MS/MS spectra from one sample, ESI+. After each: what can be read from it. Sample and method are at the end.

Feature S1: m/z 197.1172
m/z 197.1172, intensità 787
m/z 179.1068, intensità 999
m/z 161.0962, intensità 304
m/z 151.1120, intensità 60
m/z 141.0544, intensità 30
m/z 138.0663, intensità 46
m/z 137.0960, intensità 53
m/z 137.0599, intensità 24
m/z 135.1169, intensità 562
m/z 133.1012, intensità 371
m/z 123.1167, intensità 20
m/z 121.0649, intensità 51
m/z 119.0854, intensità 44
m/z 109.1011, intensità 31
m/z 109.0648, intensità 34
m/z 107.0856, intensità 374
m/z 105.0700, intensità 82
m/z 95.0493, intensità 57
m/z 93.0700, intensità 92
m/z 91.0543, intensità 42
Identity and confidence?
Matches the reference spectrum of Loliolide. Formula C11H16O3, ion [M+H]+, structure CC1(C)CC(O)CC2(C)OC(=O)C=C12. Retention time: 13.9 min.

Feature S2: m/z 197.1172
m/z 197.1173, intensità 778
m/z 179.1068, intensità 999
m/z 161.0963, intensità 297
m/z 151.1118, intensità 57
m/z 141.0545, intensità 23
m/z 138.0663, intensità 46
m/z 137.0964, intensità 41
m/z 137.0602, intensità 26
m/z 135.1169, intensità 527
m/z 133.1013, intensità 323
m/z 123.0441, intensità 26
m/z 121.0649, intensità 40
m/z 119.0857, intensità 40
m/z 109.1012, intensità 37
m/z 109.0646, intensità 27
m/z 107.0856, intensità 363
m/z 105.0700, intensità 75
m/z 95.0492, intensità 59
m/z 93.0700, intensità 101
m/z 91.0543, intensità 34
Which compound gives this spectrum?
Loliolide, C11H16O3, [M+H]+, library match (level 2). SMILES CC1(C)CC(O)CC2(C)OC(=O)C=C12. Retention time: 14.1 min.

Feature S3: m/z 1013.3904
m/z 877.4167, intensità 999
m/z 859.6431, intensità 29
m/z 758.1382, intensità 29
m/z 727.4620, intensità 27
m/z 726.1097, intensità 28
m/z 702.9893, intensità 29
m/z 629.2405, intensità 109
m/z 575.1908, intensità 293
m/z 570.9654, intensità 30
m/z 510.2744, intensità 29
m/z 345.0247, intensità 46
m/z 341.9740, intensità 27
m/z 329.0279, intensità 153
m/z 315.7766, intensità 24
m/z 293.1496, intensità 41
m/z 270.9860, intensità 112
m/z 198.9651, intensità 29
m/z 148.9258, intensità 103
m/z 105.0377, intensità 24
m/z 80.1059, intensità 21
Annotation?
No confident match or formula. Retention time: 13.0 min.

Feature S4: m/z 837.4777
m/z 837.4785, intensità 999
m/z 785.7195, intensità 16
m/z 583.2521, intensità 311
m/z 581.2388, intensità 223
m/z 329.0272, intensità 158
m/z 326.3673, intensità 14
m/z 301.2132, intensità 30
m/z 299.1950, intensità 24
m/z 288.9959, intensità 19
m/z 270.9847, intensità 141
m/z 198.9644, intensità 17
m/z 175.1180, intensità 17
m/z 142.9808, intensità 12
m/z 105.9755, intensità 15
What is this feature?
Unknown. Retention time: 12.5 min.

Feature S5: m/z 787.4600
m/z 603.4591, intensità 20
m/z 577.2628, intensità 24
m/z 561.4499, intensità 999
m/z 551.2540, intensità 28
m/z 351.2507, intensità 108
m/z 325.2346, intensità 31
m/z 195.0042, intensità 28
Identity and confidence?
Unassigned. Retention time: 11.8 min.

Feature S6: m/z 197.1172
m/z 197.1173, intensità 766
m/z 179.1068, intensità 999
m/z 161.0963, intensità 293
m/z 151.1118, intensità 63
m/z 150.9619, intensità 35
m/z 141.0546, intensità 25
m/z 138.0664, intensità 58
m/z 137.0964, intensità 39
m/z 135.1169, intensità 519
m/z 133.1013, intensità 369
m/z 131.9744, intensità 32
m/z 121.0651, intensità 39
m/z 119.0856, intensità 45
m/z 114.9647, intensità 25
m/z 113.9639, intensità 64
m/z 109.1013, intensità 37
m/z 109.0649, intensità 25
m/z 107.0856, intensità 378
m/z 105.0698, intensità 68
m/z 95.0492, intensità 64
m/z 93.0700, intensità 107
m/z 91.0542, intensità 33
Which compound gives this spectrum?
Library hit: Loliolide; C11H16O3; [M+H]+; CC1(C)CC(O)CC2(C)OC(=O)C=C12. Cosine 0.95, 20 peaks. Retention time: 13.4 min.

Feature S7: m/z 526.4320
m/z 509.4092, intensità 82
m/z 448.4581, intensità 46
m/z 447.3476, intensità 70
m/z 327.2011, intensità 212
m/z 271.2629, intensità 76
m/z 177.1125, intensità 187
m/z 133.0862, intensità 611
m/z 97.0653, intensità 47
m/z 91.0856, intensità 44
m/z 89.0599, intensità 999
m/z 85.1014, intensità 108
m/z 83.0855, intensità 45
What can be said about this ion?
Assigned ions: 327.2011 C14H31O8+, 271.2629 C17H35O2+, 97.0653 C6H9O+, 85.1014 C6H13+. Likely formula C27H56O8 ([M+NH4]+, ion C27H60NO8+). (p = 0.96). Retention time: 11.1 min.
Candidates for C27H56O8 [M+NH4]+, with the chance of each: CCCCCCCCCCCCCOCCOCCOCCOCCOCCOCCOCCO: 0.19 | CCCCCCCCCCCC(C)OCCOCCOCCOCCOCCOCCOCCO (in silico): 0.10 | none of these: 0.71

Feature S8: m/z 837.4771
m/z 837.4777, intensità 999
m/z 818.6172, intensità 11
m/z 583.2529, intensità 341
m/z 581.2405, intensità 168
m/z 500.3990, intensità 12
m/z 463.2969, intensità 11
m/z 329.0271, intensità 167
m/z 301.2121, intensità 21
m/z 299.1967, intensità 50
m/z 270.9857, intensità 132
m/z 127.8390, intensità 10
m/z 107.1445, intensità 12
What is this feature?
Not annotated. Retention time: 12.4 min.

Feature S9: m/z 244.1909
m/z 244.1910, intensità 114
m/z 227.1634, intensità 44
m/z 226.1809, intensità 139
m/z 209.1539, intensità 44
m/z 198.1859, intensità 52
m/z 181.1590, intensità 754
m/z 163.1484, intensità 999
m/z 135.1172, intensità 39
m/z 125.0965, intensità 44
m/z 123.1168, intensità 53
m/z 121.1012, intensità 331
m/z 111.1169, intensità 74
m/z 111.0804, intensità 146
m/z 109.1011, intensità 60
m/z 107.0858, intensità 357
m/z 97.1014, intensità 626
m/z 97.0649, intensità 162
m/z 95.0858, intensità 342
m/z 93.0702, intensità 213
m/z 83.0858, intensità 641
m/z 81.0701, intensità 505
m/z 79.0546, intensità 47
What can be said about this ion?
Fragments: 181.1590 C12H21O+, 163.1484 C12H19+, 97.1014 C7H13+, 83.0858 C6H11+. Ion formula C13H26NO3+; adduct and structure open. (p = 1.00). Retention time: 11.4 min.

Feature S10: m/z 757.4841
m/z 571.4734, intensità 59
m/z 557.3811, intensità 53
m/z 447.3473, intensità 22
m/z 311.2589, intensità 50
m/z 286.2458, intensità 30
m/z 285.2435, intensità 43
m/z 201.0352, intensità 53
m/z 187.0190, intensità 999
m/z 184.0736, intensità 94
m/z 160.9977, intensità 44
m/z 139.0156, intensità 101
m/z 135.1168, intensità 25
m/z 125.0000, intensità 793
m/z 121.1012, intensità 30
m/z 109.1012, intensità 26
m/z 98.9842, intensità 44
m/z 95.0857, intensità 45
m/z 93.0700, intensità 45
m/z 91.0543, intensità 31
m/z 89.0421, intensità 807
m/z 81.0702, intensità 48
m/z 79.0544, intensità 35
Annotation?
Unassigned. Retention time: 10.7 min.

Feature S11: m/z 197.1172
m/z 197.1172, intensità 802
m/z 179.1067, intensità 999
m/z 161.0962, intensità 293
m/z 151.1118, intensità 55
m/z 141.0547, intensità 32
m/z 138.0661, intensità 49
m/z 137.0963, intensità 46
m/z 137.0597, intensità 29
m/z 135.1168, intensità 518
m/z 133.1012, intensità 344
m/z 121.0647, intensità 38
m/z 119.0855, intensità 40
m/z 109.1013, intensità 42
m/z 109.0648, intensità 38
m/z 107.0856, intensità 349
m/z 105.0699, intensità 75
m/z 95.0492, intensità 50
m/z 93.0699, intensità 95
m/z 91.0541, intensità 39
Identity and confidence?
Putatively Loliolide (C11H16O3, [M+H]+): C1=C2C(C)(C)CC(O)CC2(C)OC1=O. Retention time: 14.0 min.

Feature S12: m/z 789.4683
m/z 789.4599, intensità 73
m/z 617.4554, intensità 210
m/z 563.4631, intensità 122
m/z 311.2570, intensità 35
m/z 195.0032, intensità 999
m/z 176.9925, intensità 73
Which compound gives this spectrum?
Ion formula probably C42H71NaO10P+. Retention time: 12.1 min.

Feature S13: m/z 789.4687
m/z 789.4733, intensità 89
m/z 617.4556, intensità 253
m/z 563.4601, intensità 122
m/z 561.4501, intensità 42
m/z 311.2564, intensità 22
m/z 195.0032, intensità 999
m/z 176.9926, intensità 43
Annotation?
Ion formula probably C42H71NaO10P+. Retention time: 11.9 min.

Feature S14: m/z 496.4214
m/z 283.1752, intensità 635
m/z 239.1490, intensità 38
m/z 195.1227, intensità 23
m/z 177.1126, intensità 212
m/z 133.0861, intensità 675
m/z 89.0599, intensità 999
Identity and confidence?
Likely formula C26H54O7 ([M+NH4]+, ion C26H58NO7+). (p = 0.92). Retention time: 11.2 min.
Candidates for C26H54O7 [M+NH4]+, with the chance of each: 3,6,9,12,15,18-Hexaoxadotriacontan-1-ol, CCCCCCCCCCCCCCOCCOCCOCCOCCOCCOCCO: 0.30 | CCCCCCCCCCCCC(C)OCCOCCOCCOCCOCCOCCO (in silico): 0.07 | none of these: 0.63

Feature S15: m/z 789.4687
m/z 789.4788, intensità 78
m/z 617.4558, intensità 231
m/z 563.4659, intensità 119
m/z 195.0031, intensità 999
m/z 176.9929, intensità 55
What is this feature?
Assigned ions: 195.0031 C3H9NaO6P+, 176.9929 C3H7NaO5P+. Ion formula probably C42H71NaO10P+. Retention time: 12.0 min.

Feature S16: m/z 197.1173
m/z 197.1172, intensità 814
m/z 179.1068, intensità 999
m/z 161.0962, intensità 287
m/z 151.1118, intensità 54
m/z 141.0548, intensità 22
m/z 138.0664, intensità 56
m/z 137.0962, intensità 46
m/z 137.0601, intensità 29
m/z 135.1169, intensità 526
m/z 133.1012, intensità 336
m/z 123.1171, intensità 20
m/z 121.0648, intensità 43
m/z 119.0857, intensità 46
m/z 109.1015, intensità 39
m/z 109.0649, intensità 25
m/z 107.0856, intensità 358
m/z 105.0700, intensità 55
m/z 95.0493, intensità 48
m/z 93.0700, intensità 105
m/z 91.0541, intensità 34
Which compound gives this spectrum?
[M+H]+ of Loliolide (C11H16O3); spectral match. CC1(C)CC(O)CC2(C)OC(=O)C=C12. Retention time: 13.6 min.

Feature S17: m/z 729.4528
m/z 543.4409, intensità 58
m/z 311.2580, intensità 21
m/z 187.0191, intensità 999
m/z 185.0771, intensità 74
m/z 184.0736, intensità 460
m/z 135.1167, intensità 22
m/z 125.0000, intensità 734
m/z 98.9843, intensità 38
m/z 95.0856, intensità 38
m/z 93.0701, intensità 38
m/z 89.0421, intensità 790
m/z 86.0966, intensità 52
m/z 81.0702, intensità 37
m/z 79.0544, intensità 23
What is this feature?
Unknown. Retention time: 10.7 min.

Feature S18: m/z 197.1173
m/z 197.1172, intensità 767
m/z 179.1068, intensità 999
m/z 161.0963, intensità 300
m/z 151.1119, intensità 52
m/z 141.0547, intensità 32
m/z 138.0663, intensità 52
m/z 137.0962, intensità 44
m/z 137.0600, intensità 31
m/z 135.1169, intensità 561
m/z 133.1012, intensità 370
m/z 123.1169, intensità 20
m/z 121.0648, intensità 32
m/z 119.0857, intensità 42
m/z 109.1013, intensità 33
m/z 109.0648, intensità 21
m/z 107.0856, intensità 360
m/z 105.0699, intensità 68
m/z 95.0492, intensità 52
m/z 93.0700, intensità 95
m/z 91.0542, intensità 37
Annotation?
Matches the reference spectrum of Loliolide. Formula C11H16O3, ion [M+H]+, structure CC1(C)CC(O)CC2(C)OC(=O)C=C12. Retention time: 13.6 min.

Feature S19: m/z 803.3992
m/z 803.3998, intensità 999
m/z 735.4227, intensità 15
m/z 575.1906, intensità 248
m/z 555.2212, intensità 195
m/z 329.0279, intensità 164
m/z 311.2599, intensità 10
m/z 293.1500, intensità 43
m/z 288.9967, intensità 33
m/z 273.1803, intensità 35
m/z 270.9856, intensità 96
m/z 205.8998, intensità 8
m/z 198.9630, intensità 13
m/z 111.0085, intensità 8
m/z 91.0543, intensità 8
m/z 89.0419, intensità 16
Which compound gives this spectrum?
No confident match or formula. Retention time: 11.7 min.

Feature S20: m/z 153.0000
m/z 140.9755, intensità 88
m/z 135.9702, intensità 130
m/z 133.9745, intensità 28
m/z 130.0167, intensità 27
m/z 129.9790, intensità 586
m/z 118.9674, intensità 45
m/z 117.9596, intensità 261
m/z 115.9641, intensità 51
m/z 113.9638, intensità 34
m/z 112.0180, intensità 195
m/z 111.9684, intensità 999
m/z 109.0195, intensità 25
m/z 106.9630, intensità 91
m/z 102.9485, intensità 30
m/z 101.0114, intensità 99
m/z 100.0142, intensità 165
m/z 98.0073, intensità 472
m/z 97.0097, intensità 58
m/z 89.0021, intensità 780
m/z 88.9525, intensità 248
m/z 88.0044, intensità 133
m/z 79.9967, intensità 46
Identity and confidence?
Not annotated. Retention time: 13.2 min.

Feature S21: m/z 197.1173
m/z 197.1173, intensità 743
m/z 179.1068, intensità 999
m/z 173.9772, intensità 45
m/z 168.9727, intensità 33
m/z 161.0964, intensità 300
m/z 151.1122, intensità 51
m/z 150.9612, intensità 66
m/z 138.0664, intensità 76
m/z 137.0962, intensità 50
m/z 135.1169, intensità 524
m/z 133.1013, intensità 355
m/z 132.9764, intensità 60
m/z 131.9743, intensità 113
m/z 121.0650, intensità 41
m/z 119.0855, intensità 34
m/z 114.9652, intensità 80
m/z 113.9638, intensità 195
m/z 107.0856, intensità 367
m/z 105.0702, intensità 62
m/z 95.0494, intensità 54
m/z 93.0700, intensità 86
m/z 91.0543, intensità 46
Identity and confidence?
Level 2: Loliolide | C11H16O3 | [M+H]+ | C1(O)CC(C)(C)C2=CC(=O)OC2(C)C1. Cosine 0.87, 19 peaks. Retention time: 13.3 min.

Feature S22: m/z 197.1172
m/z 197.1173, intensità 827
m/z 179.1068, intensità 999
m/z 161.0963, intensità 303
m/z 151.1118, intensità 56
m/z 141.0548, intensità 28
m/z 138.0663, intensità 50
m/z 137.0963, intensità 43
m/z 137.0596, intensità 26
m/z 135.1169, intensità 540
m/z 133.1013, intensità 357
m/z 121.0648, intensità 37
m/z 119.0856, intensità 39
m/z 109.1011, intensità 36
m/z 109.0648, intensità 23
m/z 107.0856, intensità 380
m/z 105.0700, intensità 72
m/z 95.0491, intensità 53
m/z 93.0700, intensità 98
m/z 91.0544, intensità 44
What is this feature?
Level 2: Loliolide | C11H16O3 | [M+H]+ | CC1(C)CC(O)CC2(C)OC(=O)C=C12. Retention time: 13.8 min.

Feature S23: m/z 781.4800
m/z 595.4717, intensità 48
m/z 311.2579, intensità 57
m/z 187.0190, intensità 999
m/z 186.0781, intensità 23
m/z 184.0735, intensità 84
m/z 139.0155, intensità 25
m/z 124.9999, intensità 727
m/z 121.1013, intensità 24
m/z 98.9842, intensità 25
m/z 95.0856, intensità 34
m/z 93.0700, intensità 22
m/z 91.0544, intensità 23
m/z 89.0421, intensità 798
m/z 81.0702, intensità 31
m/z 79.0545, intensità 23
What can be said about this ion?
No confident match or formula. Retention time: 10.7 min.

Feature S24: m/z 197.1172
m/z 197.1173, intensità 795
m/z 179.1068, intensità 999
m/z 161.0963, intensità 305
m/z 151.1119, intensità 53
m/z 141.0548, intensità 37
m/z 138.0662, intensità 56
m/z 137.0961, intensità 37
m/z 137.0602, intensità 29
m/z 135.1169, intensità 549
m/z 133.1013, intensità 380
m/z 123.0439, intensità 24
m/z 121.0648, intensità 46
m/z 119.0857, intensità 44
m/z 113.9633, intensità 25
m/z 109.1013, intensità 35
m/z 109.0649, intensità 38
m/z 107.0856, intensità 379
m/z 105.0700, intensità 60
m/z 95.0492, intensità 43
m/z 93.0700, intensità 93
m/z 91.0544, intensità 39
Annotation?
Fragment formulas: 179.1068 C11H15O2+, 135.1169 C10H15+. [M+H]+, C11H16O3, CC1(C)CC(O)CC2(C)OC(=O)C=C12, Loliolide [level 2]. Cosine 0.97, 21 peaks. Retention time: 13.5 min.

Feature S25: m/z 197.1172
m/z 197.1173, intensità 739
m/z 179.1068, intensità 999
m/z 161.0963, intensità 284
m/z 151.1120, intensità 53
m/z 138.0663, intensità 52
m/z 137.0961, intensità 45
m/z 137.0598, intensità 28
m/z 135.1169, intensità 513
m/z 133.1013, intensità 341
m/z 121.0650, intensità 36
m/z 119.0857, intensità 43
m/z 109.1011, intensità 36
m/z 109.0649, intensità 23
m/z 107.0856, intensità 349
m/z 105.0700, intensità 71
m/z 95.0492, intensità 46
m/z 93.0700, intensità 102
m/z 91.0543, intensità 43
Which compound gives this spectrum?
The precursor loses H2O (water) to 179.1068, H4O2 (two waters) to 161.0963. Putatively Loliolide (C11H16O3, [M+H]+): CC1(C)CC(O)CC2(C)OC(=O)C=C12. Retention time: 13.7 min.

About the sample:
Sample origin: Pseudo-nitzschia galaxiae
Acquired on: Q-Exactive
Material: culture dissolved organic matter
Extract: unfiltered
Project: Pseudonitzschia Metabolomes
Accession: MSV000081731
